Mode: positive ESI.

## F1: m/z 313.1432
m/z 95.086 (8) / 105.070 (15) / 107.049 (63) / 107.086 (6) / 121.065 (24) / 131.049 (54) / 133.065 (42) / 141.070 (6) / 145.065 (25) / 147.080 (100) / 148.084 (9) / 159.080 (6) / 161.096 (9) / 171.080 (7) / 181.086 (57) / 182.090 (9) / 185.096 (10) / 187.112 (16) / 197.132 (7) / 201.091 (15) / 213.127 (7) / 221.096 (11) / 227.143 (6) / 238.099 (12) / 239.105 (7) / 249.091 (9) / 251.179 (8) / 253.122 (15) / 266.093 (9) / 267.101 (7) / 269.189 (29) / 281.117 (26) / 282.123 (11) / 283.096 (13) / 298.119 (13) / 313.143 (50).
The ion is C19H21O4+. Observed at 500 s.
Peak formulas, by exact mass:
  95.086 = C7H11+
  105.070 = C8H9+
  107.049 = C7H7O+
  107.086 = C8H11+
  121.065 = C8H9O+
  131.049 = C9H7O+
  133.065 = C9H9O+
  141.070 = C11H9+
  145.065 = C10H9O+
  159.080 = C11H11O+
  161.096 = C11H13O+
  171.080 = C12H11O+
  181.086 = C10H13O3+
  185.096 = C13H13O+
  187.112 = C13H15O+
  197.132 = C15H17+
  201.091 = C13H13O2+
  213.127 = C15H17O+
  221.096 = C16H13O+ (C3H8O3 lost)
  227.143 = C16H19O+ (C3H2O3 lost)
  238.099 = C16H14O2+•
  249.091 = C17H13O2+ (C2H8O2 lost)
  253.122 = C17H17O2+ (C2H4O2 lost)
  281.117 = C18H17O3+ (CH4O lost)
  283.096 = C17H15O4+ (C2H6 lost)
  313.143 = C19H21O4+ (precursor)

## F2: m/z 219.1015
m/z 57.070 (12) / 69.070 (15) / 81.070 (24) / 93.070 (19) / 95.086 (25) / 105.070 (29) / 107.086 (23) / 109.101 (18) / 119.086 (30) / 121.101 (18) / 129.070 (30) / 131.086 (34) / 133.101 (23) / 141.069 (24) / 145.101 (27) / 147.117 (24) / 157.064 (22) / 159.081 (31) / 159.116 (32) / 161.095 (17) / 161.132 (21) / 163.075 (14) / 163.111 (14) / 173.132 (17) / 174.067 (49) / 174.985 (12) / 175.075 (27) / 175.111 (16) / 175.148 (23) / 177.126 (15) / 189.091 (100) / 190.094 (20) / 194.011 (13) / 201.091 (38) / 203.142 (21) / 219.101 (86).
The ion is C13H15O3+. Observed at 501 s.
Peak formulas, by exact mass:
  57.070 = C4H9+
  69.070 = C5H9+
  81.070 = C6H9+
  93.070 = C7H9+
  95.086 = C7H11+
  105.070 = C8H9+
  107.086 = C8H11+
  119.086 = C9H11+
  129.070 = C10H9+ (C3H6O3 lost)
  141.069 = C11H9+ (C2H6O3 lost)
  157.064 = C11H9O+ (C2H6O2 lost)
  159.081 = C11H11O+ (C2H4O2 lost)
  163.075 = C10H11O2+ (C3H4O lost)
  163.111 = C11H15O+ (C2O2 lost)
  174.067 = C11H10O2+•
  175.075 = C11H11O2+ (C2H4O lost)
  189.091 = C12H13O2+ (CH2O lost)
  201.091 = C13H13O2+ (H2O lost)
  219.101 = C13H15O3+ (precursor)
Structure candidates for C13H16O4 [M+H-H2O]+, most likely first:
  COc1cc(C2OCC3COCC32)ccc1O (0.07)
  COc1ccc(C2OCC3COCC32)cc1O (0.04)
  not listed (0.89)

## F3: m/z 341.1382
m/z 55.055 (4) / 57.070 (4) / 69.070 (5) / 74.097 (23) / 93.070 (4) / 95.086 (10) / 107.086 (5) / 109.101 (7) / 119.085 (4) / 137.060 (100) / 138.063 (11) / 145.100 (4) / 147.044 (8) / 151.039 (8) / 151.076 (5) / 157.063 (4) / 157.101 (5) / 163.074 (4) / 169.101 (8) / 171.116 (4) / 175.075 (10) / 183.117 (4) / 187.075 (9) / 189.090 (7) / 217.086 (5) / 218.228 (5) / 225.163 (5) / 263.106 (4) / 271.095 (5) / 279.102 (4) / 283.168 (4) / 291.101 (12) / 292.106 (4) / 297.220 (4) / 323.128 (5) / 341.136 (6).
The ion is C20H21O5+. Observed at 502 s.
Peak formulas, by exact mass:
  69.070 = C5H9+
  93.070 = C7H9+
  95.086 = C7H11+
  107.086 = C8H11+
  109.101 = C8H13+
  119.085 = C9H11+
  137.060 = C8H9O2+
  147.044 = C9H7O2+
  151.039 = C8H7O3+
  151.076 = C9H11O2+
  157.101 = C12H13+
  169.101 = C13H13+
  171.116 = C13H15+
  175.075 = C11H11O2+
  183.117 = C14H15+
  187.075 = C12H11O2+
  217.086 = C13H13O3+
  291.101 = C19H15O3+ (CH6O2 lost)
  323.128 = C20H19O4+ (H2O lost)
  341.136 = C20H21O5+ (precursor)
Structure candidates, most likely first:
  pinoresinol, COc1cc(C2OCC3C(c4ccc(O)c(OC)c4)OCC23)ccc1O as [M+H-H2O]+ (0.23)
  COc1cc(C2OCC3C(c4ccc5c(c4)CO5)OCC23)ccc1O as [M+H]+ (0.03)
  not listed (0.74)

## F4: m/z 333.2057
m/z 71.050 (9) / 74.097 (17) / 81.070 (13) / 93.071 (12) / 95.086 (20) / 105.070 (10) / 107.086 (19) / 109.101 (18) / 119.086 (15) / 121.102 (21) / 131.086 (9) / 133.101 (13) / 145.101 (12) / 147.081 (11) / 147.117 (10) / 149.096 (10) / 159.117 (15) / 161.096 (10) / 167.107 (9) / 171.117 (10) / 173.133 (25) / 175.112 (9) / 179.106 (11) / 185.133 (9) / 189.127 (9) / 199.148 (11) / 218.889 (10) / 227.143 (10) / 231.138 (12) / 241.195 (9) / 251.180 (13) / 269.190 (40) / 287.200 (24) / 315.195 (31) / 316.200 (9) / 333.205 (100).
Ion C20H29O4+, likely [M+H]+ of C20H28O4; structure open. Observed at 503 s.
Peak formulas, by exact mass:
  71.050 = C4H7O+
  81.070 = C6H9+
  93.071 = C7H9+
  95.086 = C7H11+
  105.070 = C8H9+
  107.086 = C8H11+
  109.101 = C8H13+
  119.086 = C9H11+
  161.096 = C11H13O+
  167.107 = C10H15O2+
  171.117 = C13H15+
  173.133 = C13H17+
  175.112 = C12H15O+
  179.106 = C11H15O2+
  185.133 = C14H17+
  189.127 = C13H17O+
  199.148 = C15H19+
  227.143 = C16H19O+
  231.138 = C15H19O2+
  241.195 = C18H25+ (C2H4O4 lost)
  251.180 = C19H23+ (CH6O4 lost)
  269.190 = C19H25O+ (CH2O2 + H2O lost)
  315.195 = C20H27O3+ (H2O lost)
  333.205 = C20H29O4+ (precursor)

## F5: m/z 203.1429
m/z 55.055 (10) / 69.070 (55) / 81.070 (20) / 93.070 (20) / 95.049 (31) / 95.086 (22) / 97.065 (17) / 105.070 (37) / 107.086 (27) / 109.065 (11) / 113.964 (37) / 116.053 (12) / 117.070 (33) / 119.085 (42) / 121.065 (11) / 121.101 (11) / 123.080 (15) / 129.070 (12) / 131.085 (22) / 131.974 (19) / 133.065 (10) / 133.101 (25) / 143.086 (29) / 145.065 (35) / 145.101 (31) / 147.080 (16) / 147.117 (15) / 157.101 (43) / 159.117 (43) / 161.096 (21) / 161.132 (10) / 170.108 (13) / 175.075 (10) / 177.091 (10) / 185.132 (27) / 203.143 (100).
The ion is C14H19O+. Observed at 503 s.
Peak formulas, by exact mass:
  55.055 = C4H7+
  69.070 = C5H9+
  81.070 = C6H9+
  93.070 = C7H9+
  95.049 = C6H7O+
  95.086 = C7H11+
  97.065 = C6H9O+
  105.070 = C8H9+ (C6H10O lost)
  107.086 = C8H11+ (C6H8O lost)
  109.065 = C7H9O+ (C7H10 lost)
  117.070 = C9H9+ (C5H10O lost)
  119.085 = C9H11+ (C5H8O lost)
  121.065 = C8H9O+ (C6H10 lost)
  123.080 = C8H11O+ (C6H8 lost)
  129.070 = C10H9+ (C4H10O lost)
  133.065 = C9H9O+ (C5H10 lost)
  143.086 = C11H11+ (C3H8O lost)
  145.065 = C10H9O+ (C4H10 lost)
  157.101 = C12H13+ (C2H6O lost)
  161.096 = C11H13O+ (C3H6 lost)
  161.132 = C12H17+ (C2H2O lost)
  170.108 = C13H14+•
  185.132 = C14H17+ (H2O lost)
  203.143 = C14H19O+ (precursor)

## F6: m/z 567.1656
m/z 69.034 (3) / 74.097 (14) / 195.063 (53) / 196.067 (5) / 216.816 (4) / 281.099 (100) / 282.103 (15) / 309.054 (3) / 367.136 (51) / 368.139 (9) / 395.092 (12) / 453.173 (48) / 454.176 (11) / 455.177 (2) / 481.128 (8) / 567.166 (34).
Unknown. Observed at 504 s.

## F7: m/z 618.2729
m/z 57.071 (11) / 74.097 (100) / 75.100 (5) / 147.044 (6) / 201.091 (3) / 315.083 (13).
Not annotated. Observed at 504 s.

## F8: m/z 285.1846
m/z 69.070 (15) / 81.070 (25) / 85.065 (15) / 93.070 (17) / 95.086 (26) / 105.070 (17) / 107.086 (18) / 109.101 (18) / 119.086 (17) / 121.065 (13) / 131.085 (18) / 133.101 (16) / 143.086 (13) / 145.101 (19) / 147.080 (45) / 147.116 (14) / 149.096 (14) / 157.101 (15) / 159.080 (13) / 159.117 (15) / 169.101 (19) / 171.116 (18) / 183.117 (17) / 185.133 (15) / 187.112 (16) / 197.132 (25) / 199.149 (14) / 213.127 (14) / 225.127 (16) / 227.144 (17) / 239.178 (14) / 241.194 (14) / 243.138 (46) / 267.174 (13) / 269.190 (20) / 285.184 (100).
The ion is C19H25O2+. Observed at 505 s.
Peak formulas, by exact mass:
  69.070 = C5H9+
  81.070 = C6H9+
  85.065 = C5H9O+
  93.070 = C7H9+
  95.086 = C7H11+
  105.070 = C8H9+
  107.086 = C8H11+
  109.101 = C8H13+
  119.086 = C9H11+
  121.065 = C8H9O+
  143.086 = C11H11+
  157.101 = C12H13+
  159.080 = C11H11O+
  169.101 = C13H13+
  171.116 = C13H15+
  183.117 = C14H15+
  185.133 = C14H17+
  187.112 = C13H15O+ (C6H10O lost)
  197.132 = C15H17+ (C4H8O2 lost)
  199.149 = C15H19+ (C4H6O2 lost)
  213.127 = C15H17O+ (C4H8O lost)
  225.127 = C16H17O+ (C3H8O lost)
  227.144 = C16H19O+ (C3H6O lost)
  243.138 = C16H19O2+ (C3H6 lost)
  267.174 = C19H23O+ (H2O lost)
  285.184 = C19H25O2+ (precursor)

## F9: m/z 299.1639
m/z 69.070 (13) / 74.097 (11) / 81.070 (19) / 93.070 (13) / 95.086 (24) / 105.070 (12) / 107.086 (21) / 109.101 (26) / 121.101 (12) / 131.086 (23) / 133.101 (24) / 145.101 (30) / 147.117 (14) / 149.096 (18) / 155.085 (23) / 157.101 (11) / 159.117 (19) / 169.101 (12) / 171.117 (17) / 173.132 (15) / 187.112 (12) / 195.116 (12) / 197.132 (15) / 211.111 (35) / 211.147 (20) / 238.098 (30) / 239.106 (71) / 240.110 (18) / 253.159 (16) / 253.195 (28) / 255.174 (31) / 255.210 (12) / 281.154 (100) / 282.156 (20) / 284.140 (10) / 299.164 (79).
The ion is C19H23O3+. Observed at 505 s.
Peak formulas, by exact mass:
  69.070 = C5H9+
  81.070 = C6H9+
  93.070 = C7H9+
  95.086 = C7H11+
  105.070 = C8H9+
  107.086 = C8H11+
  109.101 = C8H13+
  155.085 = C12H11+
  157.101 = C12H13+
  169.101 = C13H13+
  171.117 = C13H15+
  173.132 = C13H17+
  187.112 = C13H15O+
  195.116 = C15H15+
  197.132 = C15H17+
  211.111 = C15H15O+ (C4H8O2 lost)
  239.106 = C16H15O2+ (C3H8O lost)
  253.159 = C18H21O+ (CH2O2 lost)
  255.174 = C18H23O+ (CO2 lost)
  281.154 = C19H21O2+ (H2O lost)
  299.164 = C19H23O3+ (precursor)

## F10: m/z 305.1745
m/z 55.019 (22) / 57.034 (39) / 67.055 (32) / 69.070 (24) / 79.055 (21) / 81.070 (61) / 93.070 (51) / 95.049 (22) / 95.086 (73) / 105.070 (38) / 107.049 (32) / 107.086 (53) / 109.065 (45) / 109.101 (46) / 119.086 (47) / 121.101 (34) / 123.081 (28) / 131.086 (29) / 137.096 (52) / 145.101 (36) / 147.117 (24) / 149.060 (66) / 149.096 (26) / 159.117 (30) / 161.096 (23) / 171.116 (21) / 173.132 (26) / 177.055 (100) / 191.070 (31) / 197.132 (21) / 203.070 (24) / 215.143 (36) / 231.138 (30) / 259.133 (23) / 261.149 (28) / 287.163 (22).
The ion is C18H25O4+. Observed at 506 s.
Peak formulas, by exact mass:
  55.019 = C3H3O+
  57.034 = C3H5O+
  67.055 = C5H7+
  69.070 = C5H9+
  79.055 = C6H7+
  81.070 = C6H9+
  93.070 = C7H9+
  95.049 = C6H7O+
  95.086 = C7H11+
  105.070 = C8H9+
  107.049 = C7H7O+
  107.086 = C8H11+
  109.065 = C7H9O+
  109.101 = C8H13+
  119.086 = C9H11+
  123.081 = C8H11O+
  137.096 = C9H13O+
  149.060 = C9H9O2+
  161.096 = C11H13O+
  171.116 = C13H15+
  173.132 = C13H17+
  177.055 = C10H9O3+
  191.070 = C11H11O3+
  197.132 = C15H17+
  203.070 = C12H11O3+
  215.143 = C15H19O+ (C3H6O3 lost)
  231.138 = C15H19O2+ (C3H6O2 lost)
  259.133 = C16H19O3+ (C2H6O lost)
  261.149 = C16H21O3+ (C2H4O lost)

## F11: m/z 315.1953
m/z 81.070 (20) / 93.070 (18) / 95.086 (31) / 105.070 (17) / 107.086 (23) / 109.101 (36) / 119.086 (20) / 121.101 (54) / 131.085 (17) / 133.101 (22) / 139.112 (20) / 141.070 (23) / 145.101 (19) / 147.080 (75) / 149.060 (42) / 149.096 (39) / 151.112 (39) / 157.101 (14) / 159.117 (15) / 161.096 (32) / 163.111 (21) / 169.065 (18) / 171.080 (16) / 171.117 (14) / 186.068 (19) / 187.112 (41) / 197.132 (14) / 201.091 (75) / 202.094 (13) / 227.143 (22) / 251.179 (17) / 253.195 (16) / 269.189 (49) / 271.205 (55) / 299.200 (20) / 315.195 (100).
The ion is C20H27O3+. Observed at 507 s.
Peak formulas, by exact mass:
  81.070 = C6H9+
  93.070 = C7H9+
  95.086 = C7H11+
  105.070 = C8H9+
  107.086 = C8H11+
  109.101 = C8H13+
  119.086 = C9H11+
  139.112 = C9H15O+
  141.070 = C11H9+
  149.060 = C9H9O2+
  151.112 = C10H15O+
  157.101 = C12H13+
  161.096 = C11H13O+
  163.111 = C11H15O+
  169.065 = C12H9O+
  171.080 = C12H11O+
  171.117 = C13H15+
  186.068 = C12H10O2+•
  187.112 = C13H15O+
  197.132 = C15H17+
  201.091 = C13H13O2+
  227.143 = C16H19O+ (C4H8O2 lost)
  251.179 = C19H23+ (CH2O2 + H2O lost)
  253.195 = C19H25+ (CH2O3 lost)
  271.205 = C19H27O+ (CO2 lost)
  315.195 = C20H27O3+ (precursor)

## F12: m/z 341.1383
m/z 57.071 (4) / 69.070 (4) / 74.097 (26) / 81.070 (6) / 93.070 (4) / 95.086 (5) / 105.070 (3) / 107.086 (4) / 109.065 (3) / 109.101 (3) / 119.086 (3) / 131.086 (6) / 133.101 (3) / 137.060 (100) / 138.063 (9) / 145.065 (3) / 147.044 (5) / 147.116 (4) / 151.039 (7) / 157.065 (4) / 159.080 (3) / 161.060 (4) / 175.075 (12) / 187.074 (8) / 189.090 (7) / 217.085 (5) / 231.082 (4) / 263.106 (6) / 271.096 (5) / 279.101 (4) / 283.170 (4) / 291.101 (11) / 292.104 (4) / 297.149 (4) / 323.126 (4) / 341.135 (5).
The ion is C20H21O5+. Observed at 508 s.
Peak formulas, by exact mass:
  81.070 = C6H9+
  93.070 = C7H9+
  95.086 = C7H11+
  107.086 = C8H11+
  137.060 = C8H9O2+
  147.044 = C9H7O2+
  151.039 = C8H7O3+
  175.075 = C11H11O2+
  189.090 = C12H13O2+
  217.085 = C13H13O3+
  263.106 = C18H15O2+ (C2H6O3 lost)
  271.096 = C16H15O4+ (C4H6O lost)
  291.101 = C19H15O3+ (CH6O2 lost)
  341.135 = C20H21O5+ (precursor)
Structure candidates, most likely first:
  pinoresinol, COc1cc(C2OCC3C(c4ccc(O)c(OC)c4)OCC23)ccc1O as [M+H-H2O]+ (0.23)
  COc1cc(C2OCC3C(c4ccc5c(c4)CO5)OCC23)ccc1O as [M+H]+ (0.03)
  not listed (0.74)

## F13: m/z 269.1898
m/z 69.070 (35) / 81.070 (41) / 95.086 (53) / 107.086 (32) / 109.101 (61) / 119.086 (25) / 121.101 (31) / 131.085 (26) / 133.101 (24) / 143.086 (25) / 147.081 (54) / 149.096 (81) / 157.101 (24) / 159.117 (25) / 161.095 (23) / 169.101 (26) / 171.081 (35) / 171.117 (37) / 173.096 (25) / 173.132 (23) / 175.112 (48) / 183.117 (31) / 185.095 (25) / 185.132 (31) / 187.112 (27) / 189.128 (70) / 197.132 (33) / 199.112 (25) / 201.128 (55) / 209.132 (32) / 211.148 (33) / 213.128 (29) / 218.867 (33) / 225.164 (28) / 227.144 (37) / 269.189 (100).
The ion is C19H25O+. Observed at 509 s.
Peak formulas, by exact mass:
  69.070 = C5H9+
  81.070 = C6H9+
  95.086 = C7H11+
  107.086 = C8H11+
  109.101 = C8H13+
  119.086 = C9H11+
  143.086 = C11H11+
  157.101 = C12H13+
  161.095 = C11H13O+
  169.101 = C13H13+
  171.081 = C12H11O+ (C7H14 lost)
  171.117 = C13H15+ (C6H10O lost)
  173.096 = C12H13O+ (C7H12 lost)
  173.132 = C13H17+ (C6H8O lost)
  175.112 = C12H15O+ (C7H10 lost)
  183.117 = C14H15+ (C5H10O lost)
  185.095 = C13H13O+ (C6H12 lost)
  185.132 = C14H17+ (C5H8O lost)
  187.112 = C13H15O+ (C6H10 lost)
  189.128 = C13H17O+ (C6H8 lost)
  197.132 = C15H17+ (C4H8O lost)
  199.112 = C14H15O+ (C5H10 lost)
  201.128 = C14H17O+ (C5H8 lost)
  209.132 = C16H17+ (C3H8O lost)
  211.148 = C16H19+ (C3H6O lost)
  213.128 = C15H17O+ (C4H8 lost)
  225.164 = C17H21+ (C2H4O lost)
  227.144 = C16H19O+ (C3H6 lost)
  269.189 = C19H25O+ (precursor)

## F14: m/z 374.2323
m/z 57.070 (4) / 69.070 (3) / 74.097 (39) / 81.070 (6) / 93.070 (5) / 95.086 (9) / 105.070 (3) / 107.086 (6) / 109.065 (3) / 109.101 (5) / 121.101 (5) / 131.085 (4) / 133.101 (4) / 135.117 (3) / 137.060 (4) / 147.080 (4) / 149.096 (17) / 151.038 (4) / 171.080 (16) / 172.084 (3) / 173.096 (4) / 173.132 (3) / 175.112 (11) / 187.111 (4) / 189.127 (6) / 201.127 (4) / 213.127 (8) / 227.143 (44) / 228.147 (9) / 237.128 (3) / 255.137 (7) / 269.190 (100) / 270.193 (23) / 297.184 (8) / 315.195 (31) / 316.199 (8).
The ion is C22H32NO4+. Observed at 510 s.
Peak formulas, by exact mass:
  57.070 = C4H9+
  81.070 = C6H9+
  93.070 = C7H9+
  95.086 = C7H11+
  107.086 = C8H11+
  109.101 = C8H13+
  151.038 = C8H7O3+
  171.080 = C12H11O+
  175.112 = C12H15O+
  189.127 = C13H17O+
  213.127 = C15H17O+
  227.143 = C16H19O+
  269.190 = C19H25O+
  315.195 = C20H27O3+ (C2H5NO lost)

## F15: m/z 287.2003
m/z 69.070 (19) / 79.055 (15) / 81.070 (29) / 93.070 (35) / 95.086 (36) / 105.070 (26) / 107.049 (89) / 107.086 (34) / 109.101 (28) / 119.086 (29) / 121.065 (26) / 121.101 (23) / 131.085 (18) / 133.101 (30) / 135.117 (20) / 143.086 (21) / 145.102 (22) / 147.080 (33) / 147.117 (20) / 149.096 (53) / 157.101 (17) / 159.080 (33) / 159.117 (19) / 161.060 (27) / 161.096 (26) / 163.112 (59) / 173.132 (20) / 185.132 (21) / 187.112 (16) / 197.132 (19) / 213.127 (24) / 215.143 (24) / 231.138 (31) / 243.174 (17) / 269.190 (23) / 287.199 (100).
The ion is C19H27O2+. Observed at 511 s.
Peak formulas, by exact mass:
  69.070 = C5H9+
  79.055 = C6H7+
  81.070 = C6H9+
  93.070 = C7H9+
  95.086 = C7H11+
  105.070 = C8H9+
  107.049 = C7H7O+
  107.086 = C8H11+
  109.101 = C8H13+
  119.086 = C9H11+
  121.065 = C8H9O+
  135.117 = C10H15+
  143.086 = C11H11+
  157.101 = C12H13+
  159.080 = C11H11O+
  161.060 = C10H9O2+
  161.096 = C11H13O+
  163.112 = C11H15O+
  173.132 = C13H17+
  185.132 = C14H17+
  187.112 = C13H15O+
  197.132 = C15H17+ (C4H10O2 lost)
  213.127 = C15H17O+ (C4H10O lost)
  215.143 = C15H19O+ (C4H8O lost)
  231.138 = C15H19O2+ (C4H8 lost)
  243.174 = C17H23O+ (C2H4O lost)
  269.190 = C19H25O+ (H2O lost)
  287.199 = C19H27O2+ (precursor)

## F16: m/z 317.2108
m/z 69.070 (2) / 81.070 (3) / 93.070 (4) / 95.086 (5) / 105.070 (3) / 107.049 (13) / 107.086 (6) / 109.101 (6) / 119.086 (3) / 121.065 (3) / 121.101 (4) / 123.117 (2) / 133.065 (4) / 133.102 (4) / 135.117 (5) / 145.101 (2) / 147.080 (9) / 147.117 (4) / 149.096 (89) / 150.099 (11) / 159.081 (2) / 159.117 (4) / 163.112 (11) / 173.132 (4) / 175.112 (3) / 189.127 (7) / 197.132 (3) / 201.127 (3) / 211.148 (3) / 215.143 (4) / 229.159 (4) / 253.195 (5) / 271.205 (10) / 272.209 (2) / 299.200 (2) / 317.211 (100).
Ion C20H29O3+, likely [M+H]+ of C20H28O3; structure open. Likely class: Prenol lipids. Observed at 512 s.
Peak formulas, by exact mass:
  93.070 = C7H9+
  95.086 = C7H11+
  107.049 = C7H7O+
  107.086 = C8H11+
  109.101 = C8H13+
  135.117 = C10H15+
  163.112 = C11H15O+
  173.132 = C13H17+
  189.127 = C13H17O+
  215.143 = C15H19O+
  229.159 = C16H21O+ (C4H8O2 lost)
  253.195 = C19H25+ (CH2O2 + H2O lost)
  317.211 = C20H29O3+ (precursor)
Structure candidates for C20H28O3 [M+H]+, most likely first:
  CC(C)C1C=CC2=C(CCC3C(C)(C(=O)O)CCCC23C)C1=O (0.31)
  C=CC1(C)CC2CCC3C(C)(C(=O)O)CCCC3(C)C2=CC1=O (0.13)
  CC(C)C1=CC2=CCC3C(C)(C(=O)O)CCCC3(C)C2CC1=O (0.11)
  C=C1C(=O)C23CCC1CC2C1(C)CCCC(C)(C(=O)O)C1CC3 (0.07)
  CC1=CC23CCC4C(C)(C(=O)O)CCCC4(C)C2CC1C(=O)C3 (0.04)
  not listed (0.34)

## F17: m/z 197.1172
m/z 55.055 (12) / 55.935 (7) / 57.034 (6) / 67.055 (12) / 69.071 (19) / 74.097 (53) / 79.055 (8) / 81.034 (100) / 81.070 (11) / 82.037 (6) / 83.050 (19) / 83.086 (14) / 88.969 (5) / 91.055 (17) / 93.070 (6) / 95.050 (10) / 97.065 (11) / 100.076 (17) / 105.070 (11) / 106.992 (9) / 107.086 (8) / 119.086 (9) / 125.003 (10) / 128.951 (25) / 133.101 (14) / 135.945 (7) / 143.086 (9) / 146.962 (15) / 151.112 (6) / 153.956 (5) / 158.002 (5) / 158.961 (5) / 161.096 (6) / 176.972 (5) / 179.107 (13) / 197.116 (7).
Ion C11H17O3+, likely [M+H]+ of C11H16O3; structure open. Observed at 513 s.
Peak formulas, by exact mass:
  55.055 = C4H7+
  57.034 = C3H5O+
  67.055 = C5H7+
  69.071 = C5H9+
  79.055 = C6H7+
  81.034 = C5H5O+
  81.070 = C6H9+
  83.050 = C5H7O+
  83.086 = C6H11+
  91.055 = C7H7+
  93.070 = C7H9+
  95.050 = C6H7O+
  97.065 = C6H9O+
  105.070 = C8H9+ (C3H8O3 lost)
  107.086 = C8H11+ (C3H6O3 lost)
  119.086 = C9H11+ (C2H6O3 lost)
  143.086 = C11H11+ (3 H2O lost)
  151.112 = C10H15O+ (CH2O2 lost)
  161.096 = C11H13O+ (2 H2O lost)
  179.107 = C11H15O2+ (H2O lost)
  197.116 = C11H17O3+ (precursor)
Structure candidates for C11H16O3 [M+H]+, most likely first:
  7-(furan-2-yl)heptanoic acid, O=C(O)CCCCCCc1ccco1 (in silico) (0.15)
  not listed (0.85)

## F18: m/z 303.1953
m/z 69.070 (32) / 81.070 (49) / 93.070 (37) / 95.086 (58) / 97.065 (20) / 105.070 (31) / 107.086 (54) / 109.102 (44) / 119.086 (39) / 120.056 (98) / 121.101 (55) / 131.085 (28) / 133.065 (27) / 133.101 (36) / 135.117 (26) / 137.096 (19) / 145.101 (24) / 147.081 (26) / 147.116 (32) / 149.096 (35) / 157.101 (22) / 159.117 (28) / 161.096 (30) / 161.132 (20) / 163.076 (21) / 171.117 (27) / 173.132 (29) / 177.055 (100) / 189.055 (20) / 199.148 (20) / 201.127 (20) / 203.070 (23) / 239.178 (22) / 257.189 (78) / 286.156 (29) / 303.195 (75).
The ion is C19H27O3+. Observed at 513 s.
Peak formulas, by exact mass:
  69.070 = C5H9+
  81.070 = C6H9+
  93.070 = C7H9+
  95.086 = C7H11+
  97.065 = C6H9O+
  105.070 = C8H9+
  107.086 = C8H11+
  109.102 = C8H13+
  119.086 = C9H11+
  133.065 = C9H9O+
  135.117 = C10H15+
  137.096 = C9H13O+
  157.101 = C12H13+
  161.096 = C11H13O+
  161.132 = C12H17+
  163.076 = C10H11O2+
  171.117 = C13H15+
  173.132 = C13H17+
  177.055 = C10H9O3+
  189.055 = C11H9O3+
  199.148 = C15H19+
  201.127 = C14H17O+
  203.070 = C12H11O3+
  303.195 = C19H27O3+ (precursor)

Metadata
Source given for the study: environmental samples
Acquired on: Q Exactive HF
Study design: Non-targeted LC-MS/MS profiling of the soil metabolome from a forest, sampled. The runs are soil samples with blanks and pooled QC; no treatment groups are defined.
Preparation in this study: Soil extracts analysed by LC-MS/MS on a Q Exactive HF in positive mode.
Material: forest soil
Method: positive mode LC-MS/MS, Q Exactive HF
Setting: forest
Data set: Tuebingen Forest Soil Meta-Metabolome
